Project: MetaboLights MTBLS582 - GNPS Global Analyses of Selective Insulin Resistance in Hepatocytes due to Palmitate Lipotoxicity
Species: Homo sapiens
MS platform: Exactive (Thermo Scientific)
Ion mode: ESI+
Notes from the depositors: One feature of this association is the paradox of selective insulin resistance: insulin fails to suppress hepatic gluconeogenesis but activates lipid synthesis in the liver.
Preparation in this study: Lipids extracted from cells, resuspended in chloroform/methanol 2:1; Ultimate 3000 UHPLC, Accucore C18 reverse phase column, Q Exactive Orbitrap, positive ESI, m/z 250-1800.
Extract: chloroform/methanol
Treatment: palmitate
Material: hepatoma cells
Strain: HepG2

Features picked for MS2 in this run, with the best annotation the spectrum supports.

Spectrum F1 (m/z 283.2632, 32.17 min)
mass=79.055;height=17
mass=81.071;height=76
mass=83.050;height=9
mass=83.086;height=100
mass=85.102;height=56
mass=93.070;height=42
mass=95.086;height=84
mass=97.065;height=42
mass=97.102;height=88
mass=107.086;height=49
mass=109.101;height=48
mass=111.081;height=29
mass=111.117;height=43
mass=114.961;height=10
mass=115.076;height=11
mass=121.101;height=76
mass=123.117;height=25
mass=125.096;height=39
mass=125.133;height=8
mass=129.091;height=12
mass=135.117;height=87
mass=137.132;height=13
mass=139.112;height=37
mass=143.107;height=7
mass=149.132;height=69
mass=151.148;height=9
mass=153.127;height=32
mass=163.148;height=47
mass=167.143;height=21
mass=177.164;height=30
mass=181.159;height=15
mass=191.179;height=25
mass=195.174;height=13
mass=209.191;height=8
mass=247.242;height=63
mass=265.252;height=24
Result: Peaks explained: 97.102 C7H13+, 83.086 C6H11+. The ion is C18H35O2+.

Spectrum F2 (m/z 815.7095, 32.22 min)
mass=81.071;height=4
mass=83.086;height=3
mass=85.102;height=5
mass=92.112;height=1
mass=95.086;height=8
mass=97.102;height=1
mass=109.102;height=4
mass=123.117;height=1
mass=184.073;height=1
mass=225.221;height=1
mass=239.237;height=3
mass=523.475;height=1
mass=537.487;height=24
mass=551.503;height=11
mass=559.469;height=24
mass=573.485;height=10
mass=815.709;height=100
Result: Assigned ions: 551.503 C33H68NaO4+, 537.487 C32H66NaO4+. Ion formula probably C50H96NaO6+.

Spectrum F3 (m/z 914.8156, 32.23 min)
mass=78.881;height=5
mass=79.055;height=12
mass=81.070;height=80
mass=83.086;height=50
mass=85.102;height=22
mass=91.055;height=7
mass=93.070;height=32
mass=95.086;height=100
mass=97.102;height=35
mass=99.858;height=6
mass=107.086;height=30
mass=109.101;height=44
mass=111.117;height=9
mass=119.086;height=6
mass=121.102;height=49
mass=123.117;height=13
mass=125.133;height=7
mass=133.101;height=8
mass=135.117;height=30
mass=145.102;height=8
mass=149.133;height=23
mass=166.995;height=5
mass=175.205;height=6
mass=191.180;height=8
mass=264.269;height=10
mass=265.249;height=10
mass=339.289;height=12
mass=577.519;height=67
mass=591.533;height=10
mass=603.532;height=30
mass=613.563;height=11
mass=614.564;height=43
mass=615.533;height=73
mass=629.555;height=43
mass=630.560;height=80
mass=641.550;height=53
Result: Peaks explained: 121.102 C9H13+, 95.086 C7H11+, 83.086 C6H11+, 81.070 C6H9+. Lipid: TG 55:4 (C58H104O6, [M+NH4]+). Only the total of carbons and double bonds is known.

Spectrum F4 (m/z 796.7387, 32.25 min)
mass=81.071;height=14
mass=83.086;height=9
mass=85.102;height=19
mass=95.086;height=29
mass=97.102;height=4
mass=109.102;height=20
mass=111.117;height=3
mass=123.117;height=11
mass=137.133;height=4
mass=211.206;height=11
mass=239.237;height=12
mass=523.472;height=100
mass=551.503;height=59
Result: Assigned ions: 523.472 C33H63O4+, 109.102 C8H13+, 95.086 C7H11+. Lipid: TG 46:0 (C49H94O6, [M+NH4]+).

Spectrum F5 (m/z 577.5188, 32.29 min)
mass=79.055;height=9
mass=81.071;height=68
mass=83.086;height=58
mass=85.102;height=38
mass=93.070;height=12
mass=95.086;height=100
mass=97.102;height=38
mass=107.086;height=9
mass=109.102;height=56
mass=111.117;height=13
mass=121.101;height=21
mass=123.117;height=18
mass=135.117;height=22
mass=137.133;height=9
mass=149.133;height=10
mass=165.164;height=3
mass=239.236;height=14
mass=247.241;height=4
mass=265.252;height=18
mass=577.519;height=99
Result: Peaks explained: 109.102 C8H13+, 95.086 C7H11+, 83.086 C6H11+, 81.071 C6H9+. The ion is C37H69O4+. May be an in-source fragment of F3.

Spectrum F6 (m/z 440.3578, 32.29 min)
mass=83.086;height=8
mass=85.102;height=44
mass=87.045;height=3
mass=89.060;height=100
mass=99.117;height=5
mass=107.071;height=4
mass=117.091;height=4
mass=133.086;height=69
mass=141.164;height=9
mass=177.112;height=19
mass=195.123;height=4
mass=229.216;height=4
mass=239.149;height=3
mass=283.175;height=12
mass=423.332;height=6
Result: Likely formula C22H46O7 ([M+NH4]+, ion C22H50NO7+).
Chance of each structure for C22H46O7 [M+NH4]+: 0.45 CCCCCCCCCCOCCOCCOCCOCCOCCOCCO | 0.06 CC(C)CCCCCCCOCCOCCOCCOCCOCCOCCO | 0.49 something else

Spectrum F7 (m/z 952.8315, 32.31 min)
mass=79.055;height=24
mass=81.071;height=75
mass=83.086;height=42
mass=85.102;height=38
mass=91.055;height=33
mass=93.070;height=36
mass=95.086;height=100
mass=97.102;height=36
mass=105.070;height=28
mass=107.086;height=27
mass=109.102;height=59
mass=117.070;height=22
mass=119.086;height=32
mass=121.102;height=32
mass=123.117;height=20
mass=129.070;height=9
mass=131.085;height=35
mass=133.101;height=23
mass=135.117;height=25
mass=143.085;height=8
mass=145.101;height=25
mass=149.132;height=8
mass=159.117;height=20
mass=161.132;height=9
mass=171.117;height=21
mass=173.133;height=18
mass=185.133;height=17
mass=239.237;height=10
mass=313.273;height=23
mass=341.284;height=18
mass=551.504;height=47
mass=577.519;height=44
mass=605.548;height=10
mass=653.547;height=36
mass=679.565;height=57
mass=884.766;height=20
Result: Fragment formulas: 551.504 C35H67O4+, 109.102 C8H13+, 95.086 C7H11+, 85.102 C6H13+, 83.086 C6H11+, 81.071 C6H9+. Lipid: TG 58:6 (C61H106O6, [M+NH4]+).

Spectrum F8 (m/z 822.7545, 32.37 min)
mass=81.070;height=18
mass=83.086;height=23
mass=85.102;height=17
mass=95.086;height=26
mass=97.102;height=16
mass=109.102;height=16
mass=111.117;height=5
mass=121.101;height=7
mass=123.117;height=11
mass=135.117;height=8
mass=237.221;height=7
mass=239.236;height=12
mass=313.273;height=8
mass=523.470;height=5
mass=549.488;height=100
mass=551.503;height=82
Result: Fragment formulas: 95.086 C7H11+, 85.102 C6H13+, 83.086 C6H11+, 81.070 C6H9+. Lipid: TG 48:1 (C51H96O6, [M+NH4]+). Only the total of carbons and double bonds is known.

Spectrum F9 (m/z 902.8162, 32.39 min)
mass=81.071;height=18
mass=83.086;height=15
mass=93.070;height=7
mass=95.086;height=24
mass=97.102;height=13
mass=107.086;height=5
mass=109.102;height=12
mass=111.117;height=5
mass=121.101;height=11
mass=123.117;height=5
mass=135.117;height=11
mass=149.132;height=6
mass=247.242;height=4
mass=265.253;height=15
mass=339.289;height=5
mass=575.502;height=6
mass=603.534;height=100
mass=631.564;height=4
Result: Fragments: 95.086 C7H11+, 81.071 C6H9+. triacylglycerol; TG 54:3; C57H104O6; [M+NH4]+.

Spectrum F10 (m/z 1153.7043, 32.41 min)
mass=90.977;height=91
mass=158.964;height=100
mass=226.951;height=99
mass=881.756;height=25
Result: Not annotated.

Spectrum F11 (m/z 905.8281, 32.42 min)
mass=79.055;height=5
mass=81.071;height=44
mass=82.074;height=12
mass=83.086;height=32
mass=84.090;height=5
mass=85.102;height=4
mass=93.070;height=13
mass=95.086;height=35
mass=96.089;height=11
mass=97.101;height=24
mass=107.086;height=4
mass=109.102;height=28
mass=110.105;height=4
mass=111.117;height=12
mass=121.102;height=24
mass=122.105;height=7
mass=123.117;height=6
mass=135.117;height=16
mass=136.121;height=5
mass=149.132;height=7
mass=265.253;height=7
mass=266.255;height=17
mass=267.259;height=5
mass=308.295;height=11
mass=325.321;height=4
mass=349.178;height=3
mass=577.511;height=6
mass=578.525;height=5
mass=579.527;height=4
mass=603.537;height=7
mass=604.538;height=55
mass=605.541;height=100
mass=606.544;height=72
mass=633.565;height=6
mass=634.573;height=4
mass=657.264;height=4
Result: The ion is C56H109N2O6+. Another ion of the same compound would help confirm this.

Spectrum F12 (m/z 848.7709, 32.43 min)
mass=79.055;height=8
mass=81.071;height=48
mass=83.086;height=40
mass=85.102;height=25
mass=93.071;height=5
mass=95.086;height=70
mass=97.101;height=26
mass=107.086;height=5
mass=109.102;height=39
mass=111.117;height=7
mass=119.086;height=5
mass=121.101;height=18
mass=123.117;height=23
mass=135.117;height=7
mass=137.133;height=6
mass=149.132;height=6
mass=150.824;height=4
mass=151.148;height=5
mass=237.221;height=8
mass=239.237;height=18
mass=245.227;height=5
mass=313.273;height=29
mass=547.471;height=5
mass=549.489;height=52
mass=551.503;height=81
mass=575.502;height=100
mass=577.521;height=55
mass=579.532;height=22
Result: Fragment formulas: 577.521 C37H69O4+, 549.489 C35H65O4+, 95.086 C7H11+, 81.071 C6H9+. Level 3: TG 50:2 | C53H98O6 | [M+NH4]+.

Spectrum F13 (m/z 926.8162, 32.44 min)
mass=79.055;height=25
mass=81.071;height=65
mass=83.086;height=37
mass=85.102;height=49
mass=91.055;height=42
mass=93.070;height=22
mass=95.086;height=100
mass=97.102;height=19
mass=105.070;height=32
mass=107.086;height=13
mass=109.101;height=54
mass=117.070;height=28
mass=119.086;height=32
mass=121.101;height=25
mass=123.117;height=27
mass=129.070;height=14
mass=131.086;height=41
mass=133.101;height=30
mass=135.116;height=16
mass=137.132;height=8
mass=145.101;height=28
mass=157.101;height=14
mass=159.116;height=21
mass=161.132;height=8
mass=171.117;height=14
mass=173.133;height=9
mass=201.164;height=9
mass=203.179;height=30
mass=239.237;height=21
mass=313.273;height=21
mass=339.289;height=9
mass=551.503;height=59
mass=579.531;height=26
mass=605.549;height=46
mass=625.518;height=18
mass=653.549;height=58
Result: Peaks explained: 109.101 C8H13+, 95.086 C7H11+, 81.071 C6H9+. Lipid: TG 56:5 (C59H104O6, [M+NH4]+).

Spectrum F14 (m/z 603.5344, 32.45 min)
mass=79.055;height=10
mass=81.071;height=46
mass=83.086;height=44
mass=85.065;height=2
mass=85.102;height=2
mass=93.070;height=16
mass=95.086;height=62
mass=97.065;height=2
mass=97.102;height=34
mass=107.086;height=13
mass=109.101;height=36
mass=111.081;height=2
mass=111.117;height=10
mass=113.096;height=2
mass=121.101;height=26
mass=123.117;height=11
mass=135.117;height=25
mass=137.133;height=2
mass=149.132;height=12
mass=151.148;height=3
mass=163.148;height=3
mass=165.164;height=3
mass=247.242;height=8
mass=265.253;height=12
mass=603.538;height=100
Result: Peaks explained: 121.101 C9H13+, 109.101 C8H13+, 97.102 C7H13+, 95.086 C7H11+, 83.086 C6H11+, 81.071 C6H9+. The ion is C39H71O4+. Likely class: Glycerolipids.

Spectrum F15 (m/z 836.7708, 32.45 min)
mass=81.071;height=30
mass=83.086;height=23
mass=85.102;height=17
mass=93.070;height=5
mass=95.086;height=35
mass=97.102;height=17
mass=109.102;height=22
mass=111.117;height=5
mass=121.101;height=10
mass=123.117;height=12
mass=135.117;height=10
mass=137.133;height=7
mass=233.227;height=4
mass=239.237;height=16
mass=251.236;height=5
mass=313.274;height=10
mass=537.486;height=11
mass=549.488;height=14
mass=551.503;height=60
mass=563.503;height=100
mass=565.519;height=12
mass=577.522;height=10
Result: Assigned ions: 109.102 C8H13+, 97.102 C7H13+, 95.086 C7H11+, 85.102 C6H13+, 83.086 C6H11+, 81.071 C6H9+. [M+NH4]+ of TG 49:1, C52H98O6 (rule-based lipid annotation).

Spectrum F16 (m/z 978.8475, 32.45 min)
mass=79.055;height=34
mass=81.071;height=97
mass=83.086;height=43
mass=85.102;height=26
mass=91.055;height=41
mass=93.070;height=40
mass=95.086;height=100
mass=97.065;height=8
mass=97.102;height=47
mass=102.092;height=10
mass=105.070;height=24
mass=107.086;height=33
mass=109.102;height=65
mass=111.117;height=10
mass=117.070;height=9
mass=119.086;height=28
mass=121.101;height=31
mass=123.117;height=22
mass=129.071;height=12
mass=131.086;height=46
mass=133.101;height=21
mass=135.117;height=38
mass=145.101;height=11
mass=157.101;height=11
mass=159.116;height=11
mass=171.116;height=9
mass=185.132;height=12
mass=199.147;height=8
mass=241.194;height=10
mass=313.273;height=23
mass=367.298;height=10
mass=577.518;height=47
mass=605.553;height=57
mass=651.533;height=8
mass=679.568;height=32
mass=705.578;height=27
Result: Fragments: 605.553 C39H73O4+, 109.102 C8H13+, 95.086 C7H11+, 81.071 C6H9+. The ion is C63H112NO6+.

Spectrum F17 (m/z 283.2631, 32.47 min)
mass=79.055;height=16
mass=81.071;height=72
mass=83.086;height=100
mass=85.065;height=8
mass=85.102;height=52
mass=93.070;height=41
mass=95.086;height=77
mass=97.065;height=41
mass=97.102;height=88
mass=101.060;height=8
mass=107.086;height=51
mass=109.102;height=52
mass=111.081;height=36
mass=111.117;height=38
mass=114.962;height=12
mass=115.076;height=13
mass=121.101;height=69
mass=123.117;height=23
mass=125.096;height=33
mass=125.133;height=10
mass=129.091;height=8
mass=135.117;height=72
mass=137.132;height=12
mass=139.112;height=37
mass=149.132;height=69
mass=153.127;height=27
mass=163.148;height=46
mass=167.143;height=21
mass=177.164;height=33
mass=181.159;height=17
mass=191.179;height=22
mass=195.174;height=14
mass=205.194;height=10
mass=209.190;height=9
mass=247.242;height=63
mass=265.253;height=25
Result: Assigned ions: 97.102 C7H13+, 83.086 C6H11+. The ion is C18H35O2+.

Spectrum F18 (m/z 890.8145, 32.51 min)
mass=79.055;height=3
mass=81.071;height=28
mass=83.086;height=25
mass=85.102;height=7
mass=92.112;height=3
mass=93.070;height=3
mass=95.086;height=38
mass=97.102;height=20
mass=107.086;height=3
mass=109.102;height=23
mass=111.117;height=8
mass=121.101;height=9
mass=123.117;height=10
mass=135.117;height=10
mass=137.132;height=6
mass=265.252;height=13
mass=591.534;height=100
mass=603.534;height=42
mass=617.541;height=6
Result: Fragment formulas: 135.117 C10H15+, 109.102 C8H13+, 97.102 C7H13+, 95.086 C7H11+, 83.086 C6H11+, 81.071 C6H9+. Lipid: TG 53:2 (C56H104O6, [M+NH4]+).
